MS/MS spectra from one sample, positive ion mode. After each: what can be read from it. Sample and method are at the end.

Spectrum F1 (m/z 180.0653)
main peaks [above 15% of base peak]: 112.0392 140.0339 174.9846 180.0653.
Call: Likely formula C9H9NO3 ([M+H]+, ion C9H10NO3+). Confidence 0.91. Eluted at 0.5 min.
Fragment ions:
180.0653 C9H10NO3+ (precursor)
140.0339 C6H6NO3+ (C3H4 lost)
112.0392 C5H6NO2+ (C4H4O lost)

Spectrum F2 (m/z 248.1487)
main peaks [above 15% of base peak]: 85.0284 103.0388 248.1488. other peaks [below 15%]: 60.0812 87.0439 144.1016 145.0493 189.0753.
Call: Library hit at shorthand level: CAR 4:0;O | C11H21NO5 | [M+H]+. The places of the oxygens and of any double bond are not determined. Eluted at 0.4 min.
Fragment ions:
248.1488 C11H22NO5+ (precursor)
189.0753 C8H13O5+ (C3H9N lost)
144.1016 C7H14NO2+
103.0388 C4H7O3+
85.0284 C4H5O2+
60.0812 C3H10N+

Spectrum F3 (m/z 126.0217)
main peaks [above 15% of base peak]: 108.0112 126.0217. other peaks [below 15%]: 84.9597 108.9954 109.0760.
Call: C2H7NO3S, seen as [M+H]+; assigned to Taurine, NCCS(=O)(=O)O. Class: Organic sulfonic acids and derivatives. Confidence 0.96. Eluted at 0.3 min.
Fragment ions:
126.0217 C2H8NO3S+ (precursor)
108.9954 C2H5O3S+ (NH3 lost)
108.0112 C2H6NO2S+ (H2O lost)
Structure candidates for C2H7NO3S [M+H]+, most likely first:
Taurine, NCCS(=O)(=O)O: 0.96
not listed: 0.04

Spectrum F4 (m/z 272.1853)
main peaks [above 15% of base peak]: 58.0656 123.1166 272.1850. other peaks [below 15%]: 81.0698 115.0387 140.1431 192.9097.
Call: Likely formula C14H25NO4 ([M+H]+, ion C14H26NO4+). Class: Fatty Acyls. Confidence 0.97. Eluted at 2.2 min.
Fragment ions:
272.1850 C14H26NO4+ (precursor)
140.1431 C9H18N+
123.1166 C9H15+
81.0698 C6H9+
58.0656 C3H8N+
Structure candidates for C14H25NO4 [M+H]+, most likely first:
COC(=O)CCC(=O)OC1CC(C)(C)NC(C)(C)C1: 0.25
CC1(C)CC(OC(=O)CCCC(=O)O)CC(C)(C)N1: 0.23
CC(CC(=O)OC1CC(C)(C)NC(C)(C)C1)C(=O)O: 0.04
not listed: 0.48

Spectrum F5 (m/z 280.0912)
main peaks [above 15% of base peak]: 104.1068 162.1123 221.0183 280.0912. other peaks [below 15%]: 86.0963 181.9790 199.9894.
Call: C8H20NO6P, seen as [M+Na]+; assigned to Glycero-3-phosphocholine, C[N+](C)(C)CCOP(=O)([O-])OCC(O)CO. Confidence 0.96. Eluted at 0.3 min.
Fragment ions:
280.0912 C8H20NNaO6P+ (precursor)
221.0183 C5H11NaO6P+ from *CCOP(=O)([O-])OCC(O)CO
162.1123 C7H16NO3+
104.1068 C5H14NO+ choline
86.0963 C5H12N+
Structure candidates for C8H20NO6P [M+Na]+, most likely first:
Glycero-3-phosphocholine, C[N+](C)(C)CCOP(=O)([O-])OCC(O)CO: 0.96
not listed: 0.04

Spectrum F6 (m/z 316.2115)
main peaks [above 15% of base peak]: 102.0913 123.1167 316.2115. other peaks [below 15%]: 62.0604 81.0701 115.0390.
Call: Likely formula C16H29NO5 ([M+H]+, ion C16H30NO5+). Class: Fatty Acyls. Confidence 0.91. Eluted at 2.0 min.
Fragment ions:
316.2115 C16H30NO5+ (precursor)
123.1167 C9H15+
115.0390 C5H7O3+
102.0913 C5H12NO+
81.0701 C6H9+
62.0604 C2H8NO+
Structure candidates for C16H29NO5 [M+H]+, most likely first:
COC(=O)CCC(=O)OCCN1C(C)(C)CC(O)CC1(C)C: 0.11
CC1(C)CC(OC(=O)CCCC(=O)O)CC(C)(C)N1CCO (in silico): 0.03
COC(=O)CCC(=O)OC1CC(C)(C)N(CCO)C(C)(C)C1 (in silico): 0.03
not listed: 0.83

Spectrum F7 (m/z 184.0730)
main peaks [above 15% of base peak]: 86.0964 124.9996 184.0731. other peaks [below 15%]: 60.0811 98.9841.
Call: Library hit: Phosphocholine; C5H15NO4P; [M]+; C[N+](C)(C)CCOP(=O)(O)O. No standard was run, so an isomer is possible. Eluted at 0.3 min.
Fragment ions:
184.0731 C5H15NO4P+ (precursor)
124.9996 C2H6O4P+ (C3H9N lost)
98.9841 H4O4P+ (C5H11N lost)
86.0964 C5H12N+ (H3PO4 lost)
60.0811 C3H10N+ protonated trimethylamine

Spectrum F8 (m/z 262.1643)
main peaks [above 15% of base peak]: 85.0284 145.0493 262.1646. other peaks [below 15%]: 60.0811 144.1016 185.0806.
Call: [M+H]+ of CAR 5:0;O, C12H23NO5 (rule-based lipid annotation). Eluted at 0.4 min.
Fragment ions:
262.1646 C12H24NO5+ (precursor)
185.0806 C9H13O4+ (C3H11NO lost)
145.0493 C6H9O4+
85.0284 C4H5O2+
60.0811 C3H10N+

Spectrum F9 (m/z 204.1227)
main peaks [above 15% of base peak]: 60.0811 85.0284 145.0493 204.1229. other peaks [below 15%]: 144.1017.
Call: Ion formula C9H18NO4+; adduct and structure open. Confidence 1.00. Eluted at 0.3 min.
Fragment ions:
204.1229 C9H18NO4+ (precursor)
145.0493 C6H9O4+ (C3H9N lost)
85.0284 C4H5O2+
60.0811 C3H10N+

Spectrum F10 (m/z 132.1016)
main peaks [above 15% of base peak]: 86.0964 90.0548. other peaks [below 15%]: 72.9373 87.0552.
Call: Likely formula C6H13NO2 ([M+H]+, ion C6H14NO2+). Class: Carboxylic acids and derivatives. Confidence 0.97. Eluted at 0.4 min.
Fragment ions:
90.0548 C3H8NO2+ (C3H6 lost)
86.0964 C5H12N+ (CH2O2 lost)
Structure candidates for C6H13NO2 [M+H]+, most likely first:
2-(propan-2-ylamino)propanoic acid, CC(C)NC(C)C(=O)O: 0.05
Leucine, CC(C)CC(N)C(=O)O: 0.05
not listed: 0.90

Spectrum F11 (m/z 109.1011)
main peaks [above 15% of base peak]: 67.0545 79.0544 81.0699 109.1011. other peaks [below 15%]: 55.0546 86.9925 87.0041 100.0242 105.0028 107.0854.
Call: Ion formula C8H13+; adduct and structure open. Confidence 1.00. Eluted at 2.7 min.
Fragment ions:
109.1011 C8H13+ (precursor)
81.0699 C6H9+ (C2H4 lost)
79.0544 C6H7+ (C2H6 lost)
67.0545 C5H7+ (C3H6 lost)
55.0546 C4H7+ (C4H6 lost)

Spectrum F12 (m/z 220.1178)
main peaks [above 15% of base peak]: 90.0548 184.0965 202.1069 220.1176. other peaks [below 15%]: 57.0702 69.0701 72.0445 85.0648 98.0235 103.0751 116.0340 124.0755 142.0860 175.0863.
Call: pantothenic acid, C9H17NO5, [M+H]+, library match (level 2). SMILES C(O)C(C)(C)C(O)C(=O)NCCC(=O)O No standard was run, so an isomer is possible. Compound class: Organooxygen compounds. Eluted at 0.5 min.
Fragment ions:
220.1176 C9H18NO5+ (precursor)
202.1069 C9H16NO4+ (H2O lost)
184.0965 C9H14NO3+ (2 H2O lost)
142.0860 C7H12NO2+ (C2H6O3 lost)
124.0755 C7H10NO+ (C2H8O4 lost)
116.0340 C4H6NO3+ from *C(=O)NCCC(=O)O
103.0751 C5H11O2+ from *C(O)C(C)(C)CO
98.0235 C4H4NO2+
90.0548 C3H8NO2+
85.0648 C5H9O+
72.0445 C3H6NO+
69.0701 C5H9+
57.0702 C4H9+

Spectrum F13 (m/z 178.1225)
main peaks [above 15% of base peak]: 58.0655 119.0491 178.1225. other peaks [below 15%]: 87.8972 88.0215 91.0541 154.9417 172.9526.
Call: Ion formula C11H16NO+; adduct and structure open. Confidence 1.00. Eluted at 1.9 min.
Fragment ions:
178.1225 C11H16NO+ (precursor)
119.0491 C8H7O+ (C3H9N lost)
91.0541 C7H7+ (C4H9NO lost)
58.0655 C3H8N+
Structure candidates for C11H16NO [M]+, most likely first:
(3-formylphenyl)methyl-trimethylazanium, C[N+](C)(C)Cc1cccc(C=O)c1: 0.29
(2-formylphenyl)methyl-trimethylazanium, C[N+](C)(C)Cc1ccccc1C=O: 0.27
trimethyl(phenacyl)azanium, C[N+](C)(C)CC(=O)c1ccccc1: 0.16
(4-formylphenyl)methyl-trimethylazanium, C[N+](C)(C)Cc1ccc(C=O)cc1: 0.04
not listed: 0.24

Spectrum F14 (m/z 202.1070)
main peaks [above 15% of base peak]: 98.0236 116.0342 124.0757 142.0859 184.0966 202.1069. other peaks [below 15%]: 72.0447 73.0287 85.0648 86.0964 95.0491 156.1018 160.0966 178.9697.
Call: Ion formula C9H16NO4+; adduct and structure open. Class: Organooxygen compounds. Confidence 1.00. Eluted at 0.5 min.
Fragment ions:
202.1069 C9H16NO4+ (precursor)
184.0966 C9H14NO3+ (H2O lost)
160.0966 C7H14NO3+ (C2H2O lost)
156.1018 C8H14NO2+ (CH2O2 lost)
142.0859 C7H12NO2+ (C2H4O2 lost)
124.0757 C7H10NO+ (C2H6O3 lost)
116.0342 C4H6NO3+ (C5H10O lost)
98.0236 C4H4NO2+
95.0491 C6H7O+
86.0964 C5H12N+
85.0648 C5H9O+
73.0287 C3H5O2+
72.0447 C3H6NO+

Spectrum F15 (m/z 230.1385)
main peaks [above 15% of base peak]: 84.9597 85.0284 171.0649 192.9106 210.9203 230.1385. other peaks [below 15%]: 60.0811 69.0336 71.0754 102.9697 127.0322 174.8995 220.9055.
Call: acylcarnitine; CAR 4:1; C11H19NO4; [M+H]+. Eluted at 0.5 min.
Fragment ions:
230.1385 C11H20NO4+ (precursor)
171.0649 C8H11O4+ (C3H9N lost)
85.0284 C4H5O2+
69.0336 C4H5O+
60.0811 C3H10N+

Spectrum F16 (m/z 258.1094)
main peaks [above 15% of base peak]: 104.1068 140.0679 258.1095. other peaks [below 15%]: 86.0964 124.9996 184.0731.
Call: [M]+ of Glycero-3-phosphocholine (C8H21NO6P); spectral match. C[N+](C)(C)CCOP(=O)(O)OCC(O)CO. Eluted at 0.3 min.
Fragment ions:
258.1095 C8H21NO6P+ (precursor)
184.0731 C5H15NO4P+ (C3H6O2 lost)
124.9996 C2H6O4P+
104.1068 C5H14NO+
86.0964 C5H12N+

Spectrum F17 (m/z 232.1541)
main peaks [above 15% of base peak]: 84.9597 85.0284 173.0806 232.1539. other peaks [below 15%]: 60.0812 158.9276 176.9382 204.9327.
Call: [M+H]+ of CAR 4:0, C11H21NO4 (rule-based lipid annotation). The spectrum gives chain length, not branching or attachment site. Eluted at 0.6 min.
Fragment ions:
232.1539 C11H22NO4+ (precursor)
173.0806 C8H13O4+ (C3H9N lost)
85.0284 C4H5O2+
60.0812 C3H10N+

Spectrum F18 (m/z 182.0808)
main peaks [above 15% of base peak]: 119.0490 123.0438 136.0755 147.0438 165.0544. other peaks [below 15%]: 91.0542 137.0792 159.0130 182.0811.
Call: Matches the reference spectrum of Tyrosine. Formula C9H11NO3, ion [M+H]+, structure c1cc(CC(N)C(=O)O)ccc1O. (Carboxylic acids and derivatives). Eluted at 0.4 min.
Fragment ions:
182.0811 C9H12NO3+ (precursor)
165.0544 C9H9O3+ (NH3 lost)
147.0438 C9H7O2+ (H2O + NH3 lost)
136.0755 C8H10NO+ (CH2O2 lost)
123.0438 C7H7O2+ (C2H5NO lost)
119.0490 C8H7O+ (CH5NO2 lost)
91.0542 C7H7+ (C2H5NO3 lost)

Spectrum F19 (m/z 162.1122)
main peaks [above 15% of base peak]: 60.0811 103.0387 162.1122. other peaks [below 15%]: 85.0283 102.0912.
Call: Ion formula C7H16NO3+; adduct and structure open. Confidence 1.00. Eluted at 0.3 min.
Fragment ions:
162.1122 C7H16NO3+ (precursor)
103.0387 C4H7O3+ (C3H9N lost)
102.0912 C5H12NO+ (C2H4O2 lost)
85.0283 C4H5O2+ (C3H11NO lost)
60.0811 C3H10N+

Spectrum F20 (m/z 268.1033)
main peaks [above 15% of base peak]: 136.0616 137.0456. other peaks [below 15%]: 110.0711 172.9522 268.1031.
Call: C10H13N5O4, seen as [M+H]+; assigned to Adenosine, Nc1ncnc2c1ncn2C1OC(CO)C(O)C1O. Class: Purine nucleosides. Confidence 0.92. Eluted at 0.4 min.
Fragment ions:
268.1031 C10H14N5O4+ (precursor)
137.0456 C5H5N4O+
136.0616 C5H6N5+ protonated adenine
110.0711 C5H8N3+
Structure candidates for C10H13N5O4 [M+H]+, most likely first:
Adenosine, Nc1ncnc2c1ncn2C1OC(CO)C(O)C1O: 0.92
not listed: 0.08

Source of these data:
Organism or sample type: Mus musculus
MS platform: Q Exactive
Study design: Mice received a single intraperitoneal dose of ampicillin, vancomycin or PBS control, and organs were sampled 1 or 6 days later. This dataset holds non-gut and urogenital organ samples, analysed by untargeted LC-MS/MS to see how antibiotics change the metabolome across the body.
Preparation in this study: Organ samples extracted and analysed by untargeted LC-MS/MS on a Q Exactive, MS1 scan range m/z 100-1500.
Sample: sex: female
Dataset: ABX 3D Mouse Plates 22-28
MassIVE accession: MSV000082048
